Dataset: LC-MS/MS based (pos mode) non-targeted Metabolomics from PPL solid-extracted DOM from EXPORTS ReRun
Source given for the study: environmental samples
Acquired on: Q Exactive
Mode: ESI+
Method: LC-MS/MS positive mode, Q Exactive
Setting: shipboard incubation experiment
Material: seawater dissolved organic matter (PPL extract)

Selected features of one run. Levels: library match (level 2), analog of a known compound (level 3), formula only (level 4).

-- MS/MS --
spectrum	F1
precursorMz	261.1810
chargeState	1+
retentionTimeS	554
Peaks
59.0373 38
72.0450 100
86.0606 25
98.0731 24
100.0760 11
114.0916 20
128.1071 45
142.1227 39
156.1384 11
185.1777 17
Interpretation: C12H25N2O4+; most likely C12H24N2O4 as [M+H]+. No structure assigned.
Assigned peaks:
156.1384 C9H18NO+
142.1227 C8H16NO+
128.1071 C7H14NO+
114.0916 C6H12NO+
100.0760 C5H10NO+
86.0606 C4H8NO+
72.0450 C3H6NO+

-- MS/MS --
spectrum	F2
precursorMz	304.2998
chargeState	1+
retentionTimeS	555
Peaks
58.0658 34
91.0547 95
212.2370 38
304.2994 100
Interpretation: [M]+ of C21H38N: Benzododecinium, CCCCCCCCCCCC[N+](C)(C)Cc1ccccc1, or an isomer much like it. Likely class: Benzene and substituted derivatives.
Candidates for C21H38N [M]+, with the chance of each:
Benzododecinium, CCCCCCCCCCCC[N+](C)(C)Cc1ccccc1, p=0.97
other, p=0.03
Assigned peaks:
304.2994 C21H38N+ (precursor)
212.2370 C14H30N+
91.0547 C7H7+
58.0658 C3H8N+

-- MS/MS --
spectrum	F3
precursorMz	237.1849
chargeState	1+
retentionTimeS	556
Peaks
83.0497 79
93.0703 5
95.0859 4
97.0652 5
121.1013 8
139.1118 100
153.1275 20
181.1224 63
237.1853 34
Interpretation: Ion formula C15H25O2+; adduct and structure open.
Assigned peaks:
237.1853 C15H25O2+ (precursor)
181.1224 C11H17O2+
153.1275 C10H17O+
139.1118 C9H15O+
121.1013 C9H13+
97.0652 C6H9O+
95.0859 C7H11+
93.0703 C7H9+
83.0497 C5H7O+

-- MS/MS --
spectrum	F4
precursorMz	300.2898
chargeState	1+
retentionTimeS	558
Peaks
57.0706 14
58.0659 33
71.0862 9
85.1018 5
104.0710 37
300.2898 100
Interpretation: Ion formula C18H38NO2+; adduct and structure open.
Candidates, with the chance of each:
laurcetium, CCCCCCCCCCCC[N+](C)(C)CC(=O)OCC as [M]+, p=0.06
carboxymethyl-dimethyl-tetradecylazanium, CCCCCCCCCCCCCC[N+](C)(C)CC(=O)O as [M+H]+, p=0.04
other, p=0.90
Assigned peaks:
300.2898 C18H38NO2+ (precursor)
104.0710 C4H10NO2+
85.1018 C6H13+
71.0862 C5H11+
58.0659 C3H8N+
57.0706 C4H9+

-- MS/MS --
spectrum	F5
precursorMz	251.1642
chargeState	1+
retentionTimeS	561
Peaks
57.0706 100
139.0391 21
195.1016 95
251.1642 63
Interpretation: Neutral formula C15H22O3 ([M+H]+); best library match 3,5-Di-Tert-Butyl-4-Hydroxybenzoic Acid, SMILES CC(C)(C)c1cc(C(=O)O)cc(C(C)(C)C)c1O.
Assigned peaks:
251.1642 C15H23O3+ (precursor)
195.1016 C11H15O3+
139.0391 C7H7O3+
57.0706 C4H9+

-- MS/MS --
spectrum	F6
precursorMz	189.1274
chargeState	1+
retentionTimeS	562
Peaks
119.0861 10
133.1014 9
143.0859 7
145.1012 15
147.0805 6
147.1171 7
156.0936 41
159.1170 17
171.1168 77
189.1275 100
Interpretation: Ion formula C13H17O+; adduct and structure open.
Assigned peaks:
189.1275 C13H17O+ (precursor)
171.1168 C13H15+
159.1170 C12H15+
156.0936 C12H12+•
147.1171 C11H15+
147.0805 C10H11O+
145.1012 C11H13+
143.0859 C11H11+
133.1014 C10H13+
119.0861 C9H11+

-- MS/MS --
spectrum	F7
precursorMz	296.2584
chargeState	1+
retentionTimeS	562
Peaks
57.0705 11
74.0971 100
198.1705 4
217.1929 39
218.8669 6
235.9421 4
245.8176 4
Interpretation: Ion formula C18H34NO2+; adduct and structure open.
Assigned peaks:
74.0971 C4H12N+
57.0705 C4H9+

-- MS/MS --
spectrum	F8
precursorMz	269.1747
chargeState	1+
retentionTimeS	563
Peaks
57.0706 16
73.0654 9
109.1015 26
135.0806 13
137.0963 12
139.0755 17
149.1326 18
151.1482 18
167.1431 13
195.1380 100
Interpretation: C15H25O4+; most likely C15H24O4 as [M+H]+. No structure assigned.
Assigned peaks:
195.1380 C12H19O2+
167.1431 C11H19O+
151.1482 C11H19+
149.1326 C11H17+
139.0755 C8H11O2+
137.0963 C9H13O+
135.0806 C9H11O+
109.1015 C8H13+
73.0654 C4H9O+
57.0706 C4H9+

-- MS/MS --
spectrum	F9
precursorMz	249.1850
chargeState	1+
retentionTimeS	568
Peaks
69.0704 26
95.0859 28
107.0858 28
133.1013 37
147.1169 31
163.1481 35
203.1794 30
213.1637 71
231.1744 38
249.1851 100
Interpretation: Ion formula C16H25O2+; adduct and structure open.
Assigned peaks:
249.1851 C16H25O2+ (precursor)
231.1744 C16H23O+
213.1637 C16H21+
203.1794 C15H23+
163.1481 C12H19+
147.1169 C11H15+
133.1013 C10H13+
107.0858 C8H11+
95.0859 C7H11+
69.0704 C5H9+

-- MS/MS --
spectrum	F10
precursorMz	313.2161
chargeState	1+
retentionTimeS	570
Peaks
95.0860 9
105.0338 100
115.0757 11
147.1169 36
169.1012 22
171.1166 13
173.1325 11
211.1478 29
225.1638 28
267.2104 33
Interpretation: Ion formula C21H29O2+; adduct and structure open.
Assigned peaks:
267.2104 C20H27+
225.1638 C17H21+
211.1478 C16H19+
173.1325 C13H17+
171.1166 C13H15+
169.1012 C13H13+
147.1169 C11H15+
115.0757 C6H11O2+
105.0338 C7H5O+
95.0860 C7H11+

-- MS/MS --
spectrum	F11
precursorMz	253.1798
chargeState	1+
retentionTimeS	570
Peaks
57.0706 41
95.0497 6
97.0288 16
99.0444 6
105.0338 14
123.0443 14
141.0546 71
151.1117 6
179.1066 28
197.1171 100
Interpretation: C15H25O3+; most likely C15H24O3 as [M+H]+. No structure assigned.
Candidates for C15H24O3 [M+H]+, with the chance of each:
5,7-ditert-butyl-8-oxabicyclo[3.2.1]octane-3,6-dione, CC(C)(C)C1C(=O)C2(C(C)(C)C)CC(=O)CC1O2, p=0.09
CC(C)(C)CC(=O)C=CC=CC(=O)OC(C)(C)C (in silico), p=0.04
other, p=0.87
Assigned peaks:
197.1171 C11H17O3+
179.1066 C11H15O2+
151.1117 C10H15O+
141.0546 C7H9O3+
123.0443 C7H7O2+
105.0338 C7H5O+
99.0444 C5H7O2+
97.0288 C5H5O2+
95.0497 C6H7O+
57.0706 C4H9+

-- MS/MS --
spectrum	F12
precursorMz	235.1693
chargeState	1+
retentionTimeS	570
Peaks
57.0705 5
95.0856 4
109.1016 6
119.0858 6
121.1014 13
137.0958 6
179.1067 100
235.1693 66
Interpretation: C15H23O2+; most likely C15H22O2 as [M+H]+. No structure assigned.
Candidates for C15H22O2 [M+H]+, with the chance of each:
3,5-Ditert-butyl-4-hydroxybenzaldehyde, CC(C)(C)c1cc(C=O)cc(C(C)(C)C)c1O, p=0.16
other, p=0.84
Assigned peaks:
235.1693 C15H23O2+ (precursor)
179.1067 C11H15O2+
137.0958 C9H13O+
121.1014 C9H13+
119.0858 C9H11+
109.1016 C8H13+
95.0856 C7H11+
57.0705 C4H9+

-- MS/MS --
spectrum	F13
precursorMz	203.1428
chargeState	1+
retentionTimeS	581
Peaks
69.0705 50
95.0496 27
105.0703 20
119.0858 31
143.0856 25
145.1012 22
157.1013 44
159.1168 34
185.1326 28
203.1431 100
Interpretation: Ion formula C14H19O+; adduct and structure open.
Assigned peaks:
203.1431 C14H19O+ (precursor)
185.1326 C14H17+
159.1168 C12H15+
157.1013 C12H13+
145.1012 C11H13+
143.0856 C11H11+
119.0858 C9H11+
105.0703 C8H9+
95.0496 C6H7O+
69.0705 C5H9+

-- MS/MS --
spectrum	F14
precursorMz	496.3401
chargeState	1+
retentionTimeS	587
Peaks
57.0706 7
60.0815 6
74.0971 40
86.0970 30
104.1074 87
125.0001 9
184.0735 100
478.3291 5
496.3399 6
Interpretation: LPC 16:0, C24H50NO7P, [M+H]+; lysophosphatidylcholine by its class-specific fragments.
Assigned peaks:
496.3399 C24H51NO7P+ (precursor)
478.3291 C24H49NO6P+
184.0735 C5H15NO4P+
125.0001 C2H6O4P+
104.1074 C5H14NO+
86.0970 C5H12N+
74.0971 C4H12N+
60.0815 C3H10N+
57.0706 C4H9+

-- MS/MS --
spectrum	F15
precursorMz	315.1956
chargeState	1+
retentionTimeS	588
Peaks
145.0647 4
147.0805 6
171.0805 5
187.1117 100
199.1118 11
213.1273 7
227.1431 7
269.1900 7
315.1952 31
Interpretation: Level 2: 1,4a-dimethyl-9-oxo-7-propan-2-yl-3,4,10,10a-tetrahydro-2H-phenanthrene-1-carboxylic acid | C20H26O3 | [M+H]+ | CC(C)c1ccc2c(c1)C(=O)CC1C(C)(C(=O)O)CCCC21C.
Assigned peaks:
315.1952 C20H27O3+ (precursor)
269.1900 C19H25O+
227.1431 C16H19O+
213.1273 C15H17O+
199.1118 C14H15O+
187.1117 C13H15O+
171.0805 C12H11O+
147.0805 C10H11O+
145.0647 C10H9O+

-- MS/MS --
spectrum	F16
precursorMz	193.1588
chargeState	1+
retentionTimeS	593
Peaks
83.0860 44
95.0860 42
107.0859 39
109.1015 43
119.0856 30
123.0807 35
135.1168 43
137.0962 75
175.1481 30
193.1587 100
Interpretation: Level 3: related to the [M+H-2H2O]+ ion of 12-Hydroxy lauric acid, O=C(O)CCCCCCCCCCCO, with +C (+12.0000 Da). Ion formula C13H21O+. The scaffold is a hypothesis.
Assigned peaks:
193.1587 C13H21O+ (precursor)
175.1481 C13H19+
137.0962 C9H13O+
135.1168 C10H15+
123.0807 C8H11O+
119.0856 C9H11+
109.1015 C8H13+
107.0859 C8H11+
95.0860 C7H11+
83.0860 C6H11+

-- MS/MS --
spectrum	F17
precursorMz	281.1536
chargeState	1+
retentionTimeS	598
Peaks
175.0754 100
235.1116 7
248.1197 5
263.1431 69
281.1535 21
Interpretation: C19H21O2+; most likely C19H20O2 as [M+H]+. No structure assigned.
Assigned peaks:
281.1535 C19H21O2+ (precursor)
263.1431 C19H19O+
235.1116 C17H15O+
175.0754 C11H11O2+

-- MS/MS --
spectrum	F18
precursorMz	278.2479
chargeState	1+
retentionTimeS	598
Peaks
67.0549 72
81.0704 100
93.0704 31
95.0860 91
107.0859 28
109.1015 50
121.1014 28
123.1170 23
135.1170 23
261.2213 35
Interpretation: Ion formula C18H32NO+; adduct and structure open. Likely class: Fatty Acyls.
Assigned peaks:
261.2213 C18H29O+
135.1170 C10H15+
123.1170 C9H15+
121.1014 C9H13+
109.1015 C8H13+
107.0859 C8H11+
95.0860 C7H11+
93.0704 C7H9+
81.0704 C6H9+
67.0549 C5H7+

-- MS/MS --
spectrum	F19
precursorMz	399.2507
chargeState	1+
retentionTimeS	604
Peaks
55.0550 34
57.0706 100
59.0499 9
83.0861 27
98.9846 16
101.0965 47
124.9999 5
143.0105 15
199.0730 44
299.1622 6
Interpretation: [M+H]+, C18H39O7P, CCCCOCCOP(=O)(OCCOCCCC)OCCOCCCC, Tri(butoxyethyl)phosphate [level 2]. Class: Organic acids and derivatives / Organic phosphoric acids and derivatives.
Assigned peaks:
299.1622 C12H28O6P+
199.0730 C6H16O5P+
143.0105 C2H8O5P+
124.9999 C2H6O4P+
101.0965 C6H13O+
98.9846 H4O4P+
83.0861 C6H11+
59.0499 C3H7O+
57.0706 C4H9+
55.0550 C4H7+

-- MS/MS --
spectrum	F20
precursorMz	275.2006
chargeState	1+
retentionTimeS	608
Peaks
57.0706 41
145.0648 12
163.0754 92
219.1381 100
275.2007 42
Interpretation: C18H27O2+; most likely C18H26O2 as [M+H]+. No structure assigned. Likely class: Benzene and substituted derivatives.
Candidates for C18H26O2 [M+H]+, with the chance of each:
4-(3,5-ditert-butyl-4-hydroxyphenyl)but-3-en-2-one, CC(=O)C=Cc1cc(C(C)(C)C)c(O)c(C(C)(C)C)c1, p=0.20
3-(3,5-ditert-butyl-4-hydroxyphenyl)-2-methylprop-2-enal, CC(C=O)=Cc1cc(C(C)(C)C)c(O)c(C(C)(C)C)c1, p=0.15
other, p=0.65
Assigned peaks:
275.2007 C18H27O2+ (precursor)
219.1381 C14H19O2+
163.0754 C10H11O2+
145.0648 C10H9O+
57.0706 C4H9+
